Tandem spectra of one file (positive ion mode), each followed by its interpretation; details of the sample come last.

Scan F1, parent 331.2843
{"peakList": [[81.070, 803, "C6H9+"], [83.086, 1000, "C6H11+"], [85.101, 349, "C6H13+"], [91.054, 173, "C7H7+"], [93.070, 171, "C7H9+"], [95.086, 835, "C7H11+"], [97.101, 400, "C7H13+"], [107.086, 236, "C8H11+"], [109.101, 571, "C8H13+"], [119.086, 234, "C9H11+"], [121.101, 199], [123.117, 264, "C9H15+"], [133.101, 269, "C10H13+"], [139.148, 216, "C10H19+"], [147.117, 205, "C11H15+"], [149.060, 907], [155.143, 313, "C10H19O+"], [239.237, 170, "C16H31O+"], [271.169, 341], [299.201, 173], [313.216, 171], [313.274, 727, "C19H37O3+"]]}
Which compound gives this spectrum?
C19H39O4+; most likely C19H38O4 as [M+H]+. No structure assigned. Estimated probability 0.96. Elutes at 632 s.

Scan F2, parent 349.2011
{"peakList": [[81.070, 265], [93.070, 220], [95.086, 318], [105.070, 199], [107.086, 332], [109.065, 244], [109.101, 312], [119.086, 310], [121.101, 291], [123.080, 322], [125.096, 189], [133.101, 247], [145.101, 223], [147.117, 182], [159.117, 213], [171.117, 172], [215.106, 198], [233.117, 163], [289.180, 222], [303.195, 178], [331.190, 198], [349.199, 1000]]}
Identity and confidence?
No annotation. Elutes at 592 s.

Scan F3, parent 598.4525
{"peakList": [[81.070, 123, "C6H9+"], [97.065, 62, "C6H9O+"], [99.080, 335, "C6H11O+"], [101.096, 103, "C6H13O+"], [115.075, 317, "C6H11O2+"], [117.091, 135, "C6H13O2+"], [157.122, 1000, "C9H17O2+"], [175.133, 81, "C9H19O3+"], [215.164, 97, "C12H23O3+"]]}
What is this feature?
C30H64NO10+; most likely C30H60O10 as [M+NH4]+. No structure assigned. Estimated probability 0.90. Elutes at 616 s.
Structure candidates for C30H60O10 [M+NH4]+, most likely first: C=CCOCC(C)OCC(C)OCC(C)OCC(C)OCC(C)OCC(C)OCC(C)OCC(C)OCC(C)O (in silico) (0.16); C=CCOC(C)COC(C)COC(C)COC(C)COC(C)COC(C)COC(C)COC(C)COC(C)CO (in silico) (0.04); 1,5,9,13,17,21,25,29,33,37-decaoxacyclotetracontane, C1COCCCOCCCOCCCOCCCOCCCOCCCOCCCOCCCOCCCOC1 (0.03); none of these (0.77)

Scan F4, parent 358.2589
{"peakList": [[81.070, 64, "C6H9+"], [86.097, 1000, "C5H12N+"], [88.039, 53, "C3H6NO2+"], [95.086, 61, "C7H11+"], [144.102, 61, "C7H14NO2+"], [146.118, 265, "C7H16NO2+"], [149.133, 133, "C11H17+"], [167.143, 59, "C11H19O+"], [194.154, 58, "C12H20NO+"], [280.227, 64, "C17H30NO2+"], [298.238, 741, "C17H32NO3+"], [326.233, 53, "C18H32NO4+"]]}
Which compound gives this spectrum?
The ion is C19H36NO5+. Estimated probability 0.95. Elutes at 623 s.

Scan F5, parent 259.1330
{"peakList": [[119.086, 27, "C9H11+"], [145.101, 28, "C11H13+"], [157.101, 42, "C12H13+"], [159.117, 30, "C12H15+"], [171.117, 32, "C13H15+"], [185.096, 34, "C13H13O+"], [189.091, 51, "C12H13O2+"], [199.148, 37], [201.163, 29], [204.078, 46, "C12H12O3+•"], [209.096, 50, "C15H13O+"], [210.157, 34], [213.127, 50, "C15H17O+"], [217.086, 83, "C13H13O3+"], [223.112, 29, "C16H15O+"], [226.099, 89, "C15H14O2+•"], [227.143, 35], [231.138, 224, "C15H19O2+"], [241.122, 129, "C16H17O2+"], [241.159, 45], [244.109, 41, "C15H16O3+•"], [259.133, 1000, "C16H19O3+ precursor"]]}
Identity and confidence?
The ion is C16H19O3+. Estimated probability 1.00. Elutes at 609 s.

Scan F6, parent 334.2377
{"peakList": [[81.070, 197, "C6H9+"], [95.086, 219, "C7H11+"], [99.044, 220, "C5H7O2+"], [105.070, 135, "C8H9+"], [107.086, 108, "C8H11+"], [109.101, 144, "C8H13+"], [119.086, 159, "C9H11+"], [131.070, 114, "C6H11O3+"], [131.085, 101, "C10H11+"], [145.101, 126, "C11H13+"], [157.101, 135, "C12H13+"], [159.117, 114, "C12H15+"], [173.132, 199, "C13H17+"], [183.117, 313, "C14H15+"], [197.132, 159], [199.148, 226, "C15H19+"], [253.196, 482], [271.206, 1000, "C19H27O+"], [289.216, 160, "C19H29O2+"], [299.200, 277, "C20H27O2+"], [317.211, 552, "C20H29O3+"], [334.240, 163, "C20H32NO3+ precursor"]]}
What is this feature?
C20H32NO3+; most likely C20H28O3 as [M+NH4]+. No structure assigned. Estimated probability 0.90. Elutes at 610 s.

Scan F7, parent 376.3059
{"peakList": [[79.054, 98, "C6H7+"], [81.070, 604, "C6H9+"], [83.086, 167, "C6H11+"], [86.060, 81], [87.044, 196, "C4H7O2+"], [93.070, 247, "C7H9+"], [95.085, 738, "C7H11+"], [97.101, 86, "C7H13+"], [104.070, 882], [107.085, 411, "C8H11+"], [109.101, 576, "C8H13+"], [116.070, 92], [119.085, 67, "C9H11+"], [121.101, 406], [123.117, 255, "C9H15+"], [135.117, 1000, "C10H15+"], [137.132, 78, "C10H17+"], [149.132, 433, "C11H17+"], [151.096, 71, "C6H15O4+"], [172.133, 927, "C9H18NO2+"], [191.179, 262, "C14H23+"], [205.195, 87, "C15H25+"]]}
Identity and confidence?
Tentative composition C20H42NO5+. Estimated probability 0.80. Elutes at 585 s.

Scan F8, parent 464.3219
{"peakList": [[81.070, 54, "C6H9+"], [93.070, 41, "C7H9+"], [95.086, 69, "C7H11+"], [109.101, 517, "C8H13+"], [119.086, 73, "C9H11+"], [137.096, 50, "C9H13O+"], [155.107, 79, "C9H15O2+"], [173.117, 177, "C9H17O3+"], [383.243, 1000, "C21H35O6+"]]}
Identity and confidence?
C23H46NO8+; most likely C23H42O8 as [M+NH4]+. No structure assigned. Estimated probability 0.96. Elutes at 598 s.

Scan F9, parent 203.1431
{"peakList": [[81.070, 83, "C6H9+"], [83.049, 51, "C5H7O+"], [93.070, 65, "C7H9+"], [95.085, 126, "C7H11+"], [105.070, 159, "C8H9+"], [107.085, 77, "C8H11+"], [109.101, 93, "C8H13+"], [119.085, 250, "C9H11+"], [121.101, 69], [133.065, 95, "C9H9O+"], [133.101, 190, "C10H13+"], [143.085, 94, "C11H11+"], [145.101, 112, "C11H13+"], [147.080, 48, "C10H11O+"], [147.117, 206, "C11H15+"], [157.101, 100, "C12H13+"], [159.117, 90, "C12H15+"], [161.096, 97, "C11H13O+"], [161.132, 113, "C12H17+"], [175.149, 71, "C13H19+"], [185.132, 139, "C14H17+"], [203.143, 1000, "C14H19O+ precursor"]]}
Which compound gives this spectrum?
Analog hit: 3-(2-methylpropyl)-3a,4,5,6-tetrahydro-2-benzofuran-1(3h)-one | CC(C)CC1OC(=O)C2=CCCCC21 | [M+H-H2O]+ | delta +26.0157 | +C2H2. That gives C14H19O+. Most simply C2H2 more (two carbons and a double bond), position undetermined. The link is tentative. Elutes at 616 s.

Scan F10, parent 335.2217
{"peakList": [[81.070, 409, "C6H9+"], [93.070, 296, "C7H9+"], [95.085, 475, "C7H11+"], [107.086, 341, "C8H11+"], [109.101, 626, "C8H13+"], [119.086, 319, "C9H11+"], [121.101, 380], [123.080, 267, "C8H11O+"], [123.117, 261, "C9H15+"], [133.101, 329, "C10H13+"], [145.101, 234, "C11H13+"], [147.117, 248, "C11H15+"], [151.112, 249, "C10H15O+"], [159.117, 329, "C12H15+"], [173.132, 250, "C13H17+"], [215.179, 267], [289.216, 535, "C19H29O2+"], [299.202, 235], [300.203, 250], [317.212, 446, "C20H29O3+"], [318.214, 408], [335.221, 1000, "C20H31O4+ precursor"]]}
Identity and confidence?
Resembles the [M+H]+ spectrum of 6-Oxocativic acid (CC1=CC(=O)C2C(C)(C)CCCC2(C)C1CCC(C)CC(=O)O, m/z 321.2424); the precursor differs by +O -H2. So [M+H]+ of C20H30O4. The link is tentative. Elutes at 606 s.

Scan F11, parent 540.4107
{"peakList": [[81.070, 127, "C6H9+"], [97.065, 63, "C6H9O+"], [99.080, 326, "C6H11O+"], [101.096, 108, "C6H13O+"], [109.101, 42, "C8H13+"], [115.075, 315, "C6H11O2+"], [117.091, 156, "C6H13O2+"], [157.122, 1000, "C9H17O2+"], [175.133, 78, "C9H19O3+"], [215.164, 100, "C12H23O3+"], [233.175, 40, "C12H25O4+"]]}
Best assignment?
C27H58NO9+; most likely C27H54O9 as [M+NH4]+. No structure assigned. Estimated probability 0.95. Elutes at 602 s.
Structure candidates for C27H54O9 [M+NH4]+, most likely first: C=CCOCC(C)OCC(C)OCC(C)OCC(C)OCC(C)OCC(C)OCC(C)OCC(C)O (in silico) (0.20); none of these (0.80)

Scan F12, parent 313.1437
{"peakList": [[81.070, 63, "C6H9+"], [91.054, 1000, "C7H7+"], [95.086, 78, "C7H11+"], [109.101, 50, "C8H13+"], [149.023, 478, "C8H5O3+"]]}
Which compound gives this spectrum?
Benzyl butyl phthalate, CCCCOC(=O)c1ccccc1C(=O)OCc1ccccc1 or a close isomer (C19H20O4, [M+H]+). Likely class: Benzene and substituted derivatives. Estimated probability 0.90. Elutes at 632 s.
Structure candidates for C19H20O4 [M+H]+, most likely first: Benzyl butyl phthalate, CCCCOC(=O)c1ccccc1C(=O)OCc1ccccc1 (0.90); none of these (0.10)

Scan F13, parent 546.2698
{"peakList": [[159.117, 128, "C12H15+"], [187.112, 299, "C13H15O+"], [231.102, 450, "C14H15O3+"], [437.231, 58, "C27H33O5+"], [465.227, 282, "C28H33O6+"], [483.237, 89, "C28H35O7+"], [511.230, 151], [529.243, 1000, "C29H37O9+"], [546.269, 320, "C29H40NO9+ precursor"]]}
What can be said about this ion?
C29H40NO9+; most likely C29H36O9 as [M+NH4]+. No structure assigned. Estimated probability 0.82. Elutes at 594 s.

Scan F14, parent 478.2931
{"peakList": [[81.070, 358, "C6H9+"], [83.086, 158, "C6H11+"], [93.070, 246, "C7H9+"], [95.086, 410, "C7H11+"], [97.101, 319, "C7H13+"], [105.070, 153, "C8H9+"], [107.086, 386, "C8H11+"], [109.065, 168, "C7H9O+"], [109.101, 289, "C8H13+"], [119.086, 239, "C9H11+"], [121.101, 285], [123.117, 168, "C9H15+"], [125.096, 464, "C8H13O+"], [133.101, 226, "C10H13+"], [135.081, 244, "C9H11O+"], [145.101, 188, "C11H13+"], [147.117, 175, "C11H15+"], [189.112, 164, "C9H17O4+"], [203.128, 254, "C10H19O4+"], [259.154, 573], [337.274, 1000, "C21H37O3+"], [443.275, 197]]}
Annotation?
Lipid: LPE 18:2 (C23H44NO7P, [M+H]+). Elutes at 601 s.

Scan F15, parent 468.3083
{"peakList": [[81.070, 88, "C6H9+"], [86.097, 158, "C5H12N+"], [93.070, 55, "C7H9+"], [95.086, 94, "C7H11+"], [99.044, 49, "C5H7O2+"], [101.060, 546, "C5H9O2+"], [104.107, 765, "C5H14NO+"], [105.070, 53, "C8H9+"], [107.086, 74, "C8H11+"], [109.101, 72, "C8H13+"], [119.086, 59, "C9H11+"], [121.101, 62], [123.080, 52, "C8H11O+"], [123.117, 49, "C9H15+"], [125.000, 61, "C2H6O4P+"], [133.101, 75, "C10H13+"], [147.117, 49, "C11H15+"], [159.117, 58, "C12H15+"], [184.073, 1000, "C5H15NO4P+"], [236.149, 91], [450.298, 97, "C22H45NO6P+"], [468.315, 219]]}
Annotation?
Level 3: LPC 14:0 | C22H46NO7P | [M+H]+. Elutes at 583 s.

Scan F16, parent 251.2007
{"peakList": [[81.070, 927, "C6H9+"], [93.070, 535, "C7H9+"], [95.086, 933, "C7H11+"], [105.070, 354, "C8H9+"], [107.085, 726, "C8H11+"], [109.101, 794, "C8H13+"], [119.085, 384, "C9H11+"], [121.101, 686], [123.080, 435, "C8H11O+"], [123.117, 429, "C9H15+"], [125.096, 531, "C8H13O+"], [133.101, 395, "C10H13+"], [135.117, 510, "C10H15+"], [147.117, 360, "C11H15+"], [149.096, 378, "C10H13O+"], [159.117, 438], [163.112, 372, "C11H15O+"], [173.132, 367, "C13H17+"], [191.143, 358, "C13H19O+"], [233.154, 478], [233.189, 509, "C16H25O+"], [251.201, 1000, "C16H27O2+ precursor"]]}
Identity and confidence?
The ion is C16H27O2+. Estimated probability 1.00. Elutes at 613 s.

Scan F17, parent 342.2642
{"peakList": [[81.070, 240, "C6H9+"], [86.097, 1000, "C5H12N+"], [95.086, 288, "C7H11+"], [109.101, 41, "C8H13+"], [137.132, 176, "C10H17+"], [146.118, 685, "C7H16NO2+"], [155.143, 123, "C10H19O+"], [264.232, 52, "C17H30NO+"], [282.243, 662, "C17H32NO2+"], [307.262, 62], [310.238, 75, "C18H32NO3+"], [324.253, 60, "C19H34NO3+"], [324.326, 44], [342.263, 154, "C19H36NO4+ precursor"]]}
Annotation?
The ion is C19H36NO4+. Estimated probability 1.00. Elutes at 633 s.

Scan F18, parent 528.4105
{"peakList": [[85.101, 190, "C6H13+"], [87.044, 53, "C4H7O2+"], [89.060, 1000, "C4H9O2+"], [117.091, 44, "C6H13O2+"], [133.086, 616, "C6H13O3+"], [177.112, 191, "C8H17O4+"], [371.227, 115, "C16H35O9+"], [511.383, 79, "C26H55O9+"]]}
What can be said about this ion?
C26H58NO9+; most likely C26H54O9 as [M+NH4]+. No structure assigned. Likely class: Organooxygen compounds. Estimated probability 1.00. Elutes at 619 s.
Structure candidates for C26H54O9 [M+NH4]+, most likely first: CCCCCCCCCCOCCOCCOCCOCCOCCOCCOCCOCCO (0.46); CC(C)CCCCCCCOCCOCCOCCOCCOCCOCCOCCOCCO (0.05); none of these (0.49)

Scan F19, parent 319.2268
{"peakList": [[81.070, 389, "C6H9+"], [93.070, 308, "C7H9+"], [95.086, 466, "C7H11+"], [105.070, 228, "C8H9+"], [107.085, 481, "C8H11+"], [109.101, 479, "C8H13+"], [119.086, 280, "C9H11+"], [121.101, 333], [133.101, 266, "C10H13+"], [145.101, 227, "C11H13+"], [147.117, 223, "C11H15+"], [161.096, 317, "C11H13O+"], [163.112, 215, "C11H15O+"], [177.091, 291, "C11H13O2+"], [205.122, 520, "C13H17O2+"], [227.143, 333], [245.154, 622, "C16H21O2+"], [255.211, 409, "C19H27+"], [283.205, 612, "C20H27O+"], [287.164, 266], [301.215, 1000, "C20H29O2+"], [319.227, 837, "C20H31O3+ precursor"]]}
Annotation?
The ion is C20H31O3+. Estimated probability 1.00. Elutes at 610 s.

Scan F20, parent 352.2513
{"peakList": [[81.070, 191, "C6H9+"], [95.085, 230, "C7H11+"], [107.085, 102, "C8H11+"], [109.101, 216, "C8H13+"], [121.101, 107], [123.117, 100, "C9H15+"], [124.006, 623, "C2H6NO3S+"], [133.101, 99, "C10H13+"], [147.117, 90, "C11H15+"], [171.138, 266, "C10H19O2+"], [173.132, 90, "C13H17+"], [252.269, 120, "C17H34N+"], [271.205, 128], [289.180, 123], [289.216, 168], [299.201, 148], [306.185, 132], [317.211, 278], [334.182, 137], [334.241, 1000, "C17H36NO3S+"], [335.221, 264], [352.254, 292, "C17H38NO4S+ precursor"]]}
Best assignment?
C17H38NO4S+; most likely C17H37NO4S as [M+H]+. No structure assigned. Estimated probability 0.92. Elutes at 588 s.

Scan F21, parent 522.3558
{"peakList": [[86.096, 99, "C5H12N+"], [125.000, 52, "C2H6O4P+"], [184.073, 1000, "C5H15NO4P+"], [236.149, 142]]}
Best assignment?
The ion is C26H53NO7P+. Estimated probability 1.00. Elutes at 617 s.

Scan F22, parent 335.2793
{"peakList": [[81.070, 45, "C6H9+"], [85.101, 247, "C6H13+"], [89.060, 1000], [93.070, 40, "C7H9+"], [95.086, 51, "C7H11+"], [107.070, 79, "C4H11O3+"], [107.086, 48, "C8H11+"], [109.101, 56, "C8H13+"], [121.101, 45], [133.086, 390], [151.096, 70, "C6H15O4+"], [151.112, 47, "C10H15O+"], [153.127, 101, "C10H17O+"], [161.096, 45], [177.112, 69], [195.123, 283, "C8H19O5+"], [203.107, 60], [221.117, 154], [303.231, 105], [317.211, 42]]}
Best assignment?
C18H39O5+; most likely C18H38O5 as [M+H]+. No structure assigned. Likely class: Organooxygen compounds. Estimated probability 0.95. Elutes at 622 s.
Structure candidates for C18H38O5 [M+H]+, most likely first: 2-[2-[2-(2-decoxyethoxy)ethoxy]ethoxy]ethanol, CCCCCCCCCCOCCOCCOCCOCCO (0.30); 2-[2-[2-[2-(3-methylnonoxy)ethoxy]ethoxy]ethoxy]ethanol, CCCCCCC(C)CCOCCOCCOCCOCCO (0.07); 2-[2-[2-[2-(8-methylnonoxy)ethoxy]ethoxy]ethoxy]ethanol, CC(C)CCCCCCCOCCOCCOCCOCCO (0.06); 2-[2-[2-[2-(7-methylnonoxy)ethoxy]ethoxy]ethoxy]ethanol, CCC(C)CCCCCCOCCOCCOCCOCCO (0.03); none of these (0.54)

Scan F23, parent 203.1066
{"peakList": [[105.070, 65, "C8H9+"], [119.086, 82, "C9H11+"], [133.101, 90, "C10H13+"], [147.117, 53, "C11H15+"], [157.101, 95, "C12H13+"], [161.096, 1000, "C11H13O+"], [161.132, 57], [170.109, 203], [175.112, 197, "C12H15O+"], [185.132, 476], [203.107, 513, "C13H15O2+ precursor"]]}
Identity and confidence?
The ion is C13H15O2+. Estimated probability 1.00. Elutes at 623 s.

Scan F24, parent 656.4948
{"peakList": [[81.070, 144, "C6H9+"], [97.065, 83, "C6H9O+"], [99.080, 360, "C6H11O+"], [101.096, 118, "C6H13O+"], [115.075, 306, "C6H11O2+"], [117.091, 150, "C6H13O2+"], [157.122, 1000, "C9H17O2+"], [175.133, 79, "C9H19O3+"], [215.164, 87, "C12H23O3+"], [236.150, 43, "C10H22NO5+"]]}
What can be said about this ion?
C33H70NO11+; most likely C33H66O11 as [M+NH4]+. No structure assigned. Estimated probability 0.93. Elutes at 630 s.
Structure candidates for C33H66O11 [M+NH4]+, most likely first: C=CCOCC(C)OCC(C)OCC(C)OCC(C)OCC(C)OCC(C)OCC(C)OCC(C)OCC(C)OCC(C)O (in silico) (0.07); C=CCOC(C)COC(C)COC(C)COC(C)COC(C)COC(C)COC(C)COC(C)COC(C)COC(C)CO (in silico) (0.04); none of these (0.89)

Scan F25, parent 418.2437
{"peakList": [[83.049, 44, "C5H7O+"], [101.060, 108, "C5H9O2+"], [111.044, 302, "C6H7O2+"], [129.054, 210, "C6H9O3+"], [147.065, 79, "C6H11O4+"], [183.101, 86, "C10H15O3+"], [201.112, 741, "C10H17O4+"], [255.159, 64, "C14H23O4+"], [273.169, 91, "C14H25O5+"], [401.217, 1000, "C20H33O8+"]]}
Annotation?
The ion is C20H36NO8+. Estimated probability 1.00. Elutes at 586 s.

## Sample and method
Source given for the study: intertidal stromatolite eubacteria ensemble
Mass spectrometer: Q Exactive
This injection: setting: stromatolite barrage pool; material: pool water (dissolved organic matter); site: S2; method: C18 reverse phase, positive ESI, Q Exactive
Dataset: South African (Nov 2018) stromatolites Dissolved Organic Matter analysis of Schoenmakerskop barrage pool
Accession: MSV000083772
